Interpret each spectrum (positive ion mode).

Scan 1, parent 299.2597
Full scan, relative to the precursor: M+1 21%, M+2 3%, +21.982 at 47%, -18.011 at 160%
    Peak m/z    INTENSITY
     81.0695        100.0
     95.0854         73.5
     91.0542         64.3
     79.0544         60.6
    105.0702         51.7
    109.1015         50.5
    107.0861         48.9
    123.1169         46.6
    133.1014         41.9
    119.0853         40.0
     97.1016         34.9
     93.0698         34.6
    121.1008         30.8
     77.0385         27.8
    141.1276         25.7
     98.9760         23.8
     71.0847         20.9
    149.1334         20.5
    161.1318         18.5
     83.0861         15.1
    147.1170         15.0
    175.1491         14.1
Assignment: The ion is C18H35O3+. (p = 0.95). Retention time: 5.5 min.
Peaks:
149.1334 C11H17+
147.1170 C11H15+
141.1276 C9H17O+
133.1014 C10H13+
123.1169 C9H15+
121.1008 C9H13+
119.0853 C9H11+
109.1015 C8H13+
107.0861 C8H11+
105.0702 C8H9+
97.1016 C7H13+
95.0854 C7H11+
93.0698 C7H9+
91.0542 C7H7+
83.0861 C6H11+
81.0695 C6H9+
79.0544 C6H7+
77.0385 C6H5+
71.0847 C5H11+

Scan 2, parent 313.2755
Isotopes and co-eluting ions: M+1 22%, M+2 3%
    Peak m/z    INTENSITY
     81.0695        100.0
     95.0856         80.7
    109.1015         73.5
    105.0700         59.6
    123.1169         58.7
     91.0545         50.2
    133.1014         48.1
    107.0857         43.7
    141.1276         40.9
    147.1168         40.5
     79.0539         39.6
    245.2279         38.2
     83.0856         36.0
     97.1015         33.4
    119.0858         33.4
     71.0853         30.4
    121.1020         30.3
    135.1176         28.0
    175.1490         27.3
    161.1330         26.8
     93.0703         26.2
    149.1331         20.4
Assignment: Ion C19H37O3+, likely [M+H]+ of C19H36O3; structure open. (p = 0.96). Retention time: 5.5 min.
Possible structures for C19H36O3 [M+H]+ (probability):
Methyl 10-oxooctadecanoate, CCCCCCCCC(=O)CCCCCCCCC(=O)OC (0.43)
something else (0.57)
Peaks:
245.2279 C18H29+ (loss of CH8O3)
161.1330 C12H17+
149.1331 C11H17+
147.1168 C11H15+
141.1276 C9H17O+
135.1176 C10H15+
133.1014 C10H13+
123.1169 C9H15+
121.1020 C9H13+
119.0858 C9H11+
109.1015 C8H13+
107.0857 C8H11+
105.0700 C8H9+
97.1015 C7H13+
95.0856 C7H11+
93.0703 C7H9+
91.0545 C7H7+
83.0856 C6H11+
81.0695 C6H9+
79.0539 C6H7+
71.0853 C5H11+

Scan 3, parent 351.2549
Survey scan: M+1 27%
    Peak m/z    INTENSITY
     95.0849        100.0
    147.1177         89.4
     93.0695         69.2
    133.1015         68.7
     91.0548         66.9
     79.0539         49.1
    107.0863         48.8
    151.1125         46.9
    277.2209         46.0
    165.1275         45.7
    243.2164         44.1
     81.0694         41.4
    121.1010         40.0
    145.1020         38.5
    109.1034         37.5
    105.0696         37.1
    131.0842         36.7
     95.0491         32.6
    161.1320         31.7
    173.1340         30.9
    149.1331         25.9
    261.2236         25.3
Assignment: Ion C21H35O4+, likely [M+H]+ of C21H34O4; structure open. (p = 0.84). Retention time: 5.5 min.
Peaks:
261.2236 C18H29O+ (loss of C3H6O3)
173.1340 C13H17+
165.1275 C11H17O+
161.1320 C12H17+
151.1125 C10H15O+
149.1331 C11H17+
147.1177 C11H15+
145.1020 C11H13+
133.1015 C10H13+
121.1010 C9H13+
107.0863 C8H11+
105.0696 C8H9+
95.0849 C7H11+
95.0491 C6H7O+
93.0695 C7H9+
91.0548 C7H7+
81.0694 C6H9+
79.0539 C6H7+

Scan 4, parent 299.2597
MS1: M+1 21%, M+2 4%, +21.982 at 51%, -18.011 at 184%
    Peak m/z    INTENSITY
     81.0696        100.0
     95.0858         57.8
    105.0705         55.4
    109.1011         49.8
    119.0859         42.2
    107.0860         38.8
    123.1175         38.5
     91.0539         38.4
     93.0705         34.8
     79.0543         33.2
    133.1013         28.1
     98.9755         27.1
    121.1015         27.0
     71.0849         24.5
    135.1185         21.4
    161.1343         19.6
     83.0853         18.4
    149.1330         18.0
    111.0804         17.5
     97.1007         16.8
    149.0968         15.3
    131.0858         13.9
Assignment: The ion is C18H35O3+. (p = 0.95). Retention time: 5.5 min.
Peaks:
149.1330 C11H17+
149.0968 C10H13O+
133.1013 C10H13+
131.0858 C10H11+
123.1175 C9H15+
121.1015 C9H13+
119.0859 C9H11+
111.0804 C7H11O+
109.1011 C8H13+
107.0860 C8H11+
105.0705 C8H9+
97.1007 C7H13+
95.0858 C7H11+
93.0705 C7H9+
91.0539 C7H7+
83.0853 C6H11+
81.0696 C6H9+
79.0543 C6H7+
71.0849 C5H11+

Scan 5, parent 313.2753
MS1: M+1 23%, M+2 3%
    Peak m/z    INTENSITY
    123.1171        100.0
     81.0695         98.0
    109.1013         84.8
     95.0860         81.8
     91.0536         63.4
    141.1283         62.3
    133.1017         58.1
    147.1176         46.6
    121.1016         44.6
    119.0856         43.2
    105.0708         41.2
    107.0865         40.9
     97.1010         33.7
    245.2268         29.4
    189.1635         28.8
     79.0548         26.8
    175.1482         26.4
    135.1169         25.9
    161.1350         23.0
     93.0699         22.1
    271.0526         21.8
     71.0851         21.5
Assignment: Ion formula probably C19H37O3+. (p = 0.89). Retention time: 5.5 min.
Peaks:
245.2268 C18H29+ (loss of CH8O3)
147.1176 C11H15+
141.1283 C9H17O+
135.1169 C10H15+
133.1017 C10H13+
123.1171 C9H15+
121.1016 C9H13+
119.0856 C9H11+
109.1013 C8H13+
107.0865 C8H11+
105.0708 C8H9+
97.1010 C7H13+
95.0860 C7H11+
93.0699 C7H9+
91.0536 C7H7+
81.0695 C6H9+
79.0548 C6H7+
71.0851 C5H11+

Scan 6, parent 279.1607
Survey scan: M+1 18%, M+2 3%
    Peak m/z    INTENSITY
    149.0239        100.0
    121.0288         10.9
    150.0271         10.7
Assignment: Ion C16H23O4+, likely [M+H]+ of C16H22O4; structure open. Likely class: Benzene and substituted derivatives. (p = 0.96). Retention time: 5.6 min.
Possible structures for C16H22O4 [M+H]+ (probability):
Octyl hydrogen phthalate, CCCCCCCCOC(=O)c1ccccc1C(=O)O (0.44)
Dibutyl phthalate, CCCCOC(=O)c1ccccc1C(=O)OCCCC (0.08)
Butyl isobutyl phthalate, CCCCOC(=O)c1ccccc1C(=O)OCC(C)C (0.04)
something else (0.44)
Peaks:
149.0239 C8H5O3+
121.0288 C7H5O2+

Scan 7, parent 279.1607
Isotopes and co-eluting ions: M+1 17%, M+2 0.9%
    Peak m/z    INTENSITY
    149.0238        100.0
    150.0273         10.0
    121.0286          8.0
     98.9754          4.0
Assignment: Ion C16H23O4+, likely [M+H]+ of C16H22O4; structure open. Likely class: Benzene and substituted derivatives. (p = 0.94). Retention time: 5.6 min.
Possible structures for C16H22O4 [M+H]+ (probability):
Octyl hydrogen phthalate, CCCCCCCCOC(=O)c1ccccc1C(=O)O (0.44)
Dibutyl phthalate, CCCCOC(=O)c1ccccc1C(=O)OCCCC (0.08)
Butyl isobutyl phthalate, CCCCOC(=O)c1ccccc1C(=O)OCC(C)C (0.04)
something else (0.44)
Peaks:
149.0238 C8H5O3+
121.0286 C7H5O2+

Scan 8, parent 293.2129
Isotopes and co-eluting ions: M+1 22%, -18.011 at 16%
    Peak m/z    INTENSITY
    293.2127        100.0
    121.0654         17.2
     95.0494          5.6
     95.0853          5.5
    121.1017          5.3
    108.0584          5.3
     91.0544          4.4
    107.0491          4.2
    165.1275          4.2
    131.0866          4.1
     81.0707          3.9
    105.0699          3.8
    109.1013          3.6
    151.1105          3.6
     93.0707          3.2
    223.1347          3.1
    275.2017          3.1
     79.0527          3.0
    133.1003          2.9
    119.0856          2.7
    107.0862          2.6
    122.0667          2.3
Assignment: The ion is C18H29O3+. (p = 1.00). Retention time: 5.7 min.
Peaks:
293.2127 C18H29O3+ precursor
275.2017 C18H27O2+ (loss of H2O)
223.1347 C13H19O3+ (loss of C5H10)
165.1275 C11H17O+
131.0866 C10H11+
121.1017 C9H13+
121.0654 C8H9O+
119.0856 C9H11+
109.1013 C8H13+
108.0584 C7H8O+•
107.0862 C8H11+
107.0491 C7H7O+
105.0699 C8H9+
95.0853 C7H11+
95.0494 C6H7O+
93.0707 C7H9+
91.0544 C7H7+
81.0707 C6H9+

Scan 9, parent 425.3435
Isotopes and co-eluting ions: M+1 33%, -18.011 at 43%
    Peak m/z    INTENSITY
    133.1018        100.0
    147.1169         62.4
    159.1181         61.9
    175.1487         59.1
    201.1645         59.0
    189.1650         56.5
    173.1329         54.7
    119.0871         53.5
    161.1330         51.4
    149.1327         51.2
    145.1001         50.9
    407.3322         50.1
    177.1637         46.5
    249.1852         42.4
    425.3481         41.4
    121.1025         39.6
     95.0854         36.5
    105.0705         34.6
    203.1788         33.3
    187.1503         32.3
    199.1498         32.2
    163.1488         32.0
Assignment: The ion is C29H45O2+. (p = 1.00). Retention time: 5.7 min.
Peaks:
407.3322 C29H43O+ (loss of H2O)
249.1852 C16H25O2+
203.1788 C15H23+
201.1645 C15H21+
199.1498 C15H19+
189.1650 C14H21+
177.1637 C13H21+
175.1487 C13H19+
173.1329 C13H17+
163.1488 C12H19+
161.1330 C12H17+
159.1181 C12H15+
149.1327 C11H17+
147.1169 C11H15+
133.1018 C10H13+
121.1025 C9H13+
105.0705 C8H9+
95.0854 C7H11+

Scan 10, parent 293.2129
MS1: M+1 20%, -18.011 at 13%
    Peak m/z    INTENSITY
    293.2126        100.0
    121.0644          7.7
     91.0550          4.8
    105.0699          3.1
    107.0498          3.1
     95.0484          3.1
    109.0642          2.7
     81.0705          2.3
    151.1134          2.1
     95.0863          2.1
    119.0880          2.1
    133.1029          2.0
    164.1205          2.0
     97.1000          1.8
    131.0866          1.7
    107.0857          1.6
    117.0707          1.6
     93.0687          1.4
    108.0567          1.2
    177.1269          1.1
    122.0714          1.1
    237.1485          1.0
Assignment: The ion is C18H29O3+. (p = 1.00). Retention time: 5.7 min.
Possible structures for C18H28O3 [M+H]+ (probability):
FA 18:4+1O, CCC=CCC1C(=O)C=CC1CCCCCCCC(=O)O (0.16)
10-OPDA, CCC=CCC1C=CC(=O)C1CCCCCCCC(=O)O (0.09)
8-[5-[(E)-hex-1-enyl]furan-2-yl]octanoic acid, CCCCC=Cc1ccc(CCCCCCCC(=O)O)o1 (0.05)
something else (0.70)
Peaks:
293.2126 C18H29O3+ precursor
237.1485 C14H21O3+ (loss of C4H8)
177.1269 C12H17O+
164.1205 C11H16O+•
131.0866 C10H11+
121.0644 C8H9O+
117.0707 C9H9+
109.0642 C7H9O+
108.0567 C7H8O+•
107.0857 C8H11+
107.0498 C7H7O+
105.0699 C8H9+
95.0863 C7H11+
95.0484 C6H7O+
91.0550 C7H7+
81.0705 C6H9+

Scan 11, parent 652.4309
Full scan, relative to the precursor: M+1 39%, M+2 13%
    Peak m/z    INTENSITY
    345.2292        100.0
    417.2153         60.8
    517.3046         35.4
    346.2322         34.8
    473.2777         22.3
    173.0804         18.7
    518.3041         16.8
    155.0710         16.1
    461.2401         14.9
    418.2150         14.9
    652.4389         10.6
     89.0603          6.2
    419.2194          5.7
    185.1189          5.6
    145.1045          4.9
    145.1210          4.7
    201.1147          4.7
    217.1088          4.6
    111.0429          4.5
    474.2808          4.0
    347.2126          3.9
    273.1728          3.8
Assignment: Ion C32H62NO12+, likely [M+NH4]+ of C32H58O12; structure open. Likely class: Carboxylic acids and derivatives. (p = 0.91). Retention time: 5.7 min.
Possible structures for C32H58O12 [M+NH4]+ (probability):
CCCCOCCOCCOC(=O)CCCCC(=O)OCCCCOC(=O)CCCCC(=O)OCCOCCOCCCC (in silico) (0.15)
CC(C)COCCOCCOC(=O)CCCCC(=O)OCCCCOC(=O)CCCCC(=O)OCCOCCOCC(C)C (in silico) (0.03)
something else (0.82)
Peaks:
345.2292 C18H33O6+
217.1088 C10H17O5+
185.1189 C10H17O3+
173.0804 C8H13O4+
155.0710 C8H11O3+
89.0603 C4H9O2+

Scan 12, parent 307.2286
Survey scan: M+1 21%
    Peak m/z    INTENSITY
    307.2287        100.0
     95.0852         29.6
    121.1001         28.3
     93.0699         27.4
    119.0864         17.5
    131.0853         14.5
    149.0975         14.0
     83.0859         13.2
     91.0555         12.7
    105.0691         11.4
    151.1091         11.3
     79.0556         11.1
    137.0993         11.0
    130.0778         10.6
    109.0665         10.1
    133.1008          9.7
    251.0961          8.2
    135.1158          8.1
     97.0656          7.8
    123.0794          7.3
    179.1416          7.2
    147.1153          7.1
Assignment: The ion is C19H31O3+. (p = 0.99). Retention time: 5.8 min.
Peaks:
307.2287 C19H31O3+ precursor
149.0975 C10H13O+
133.1008 C10H13+
131.0853 C10H11+
130.0778 C10H10+•
119.0864 C9H11+
97.0656 C6H9O+
95.0852 C7H11+
93.0699 C7H9+
91.0555 C7H7+
83.0859 C6H11+
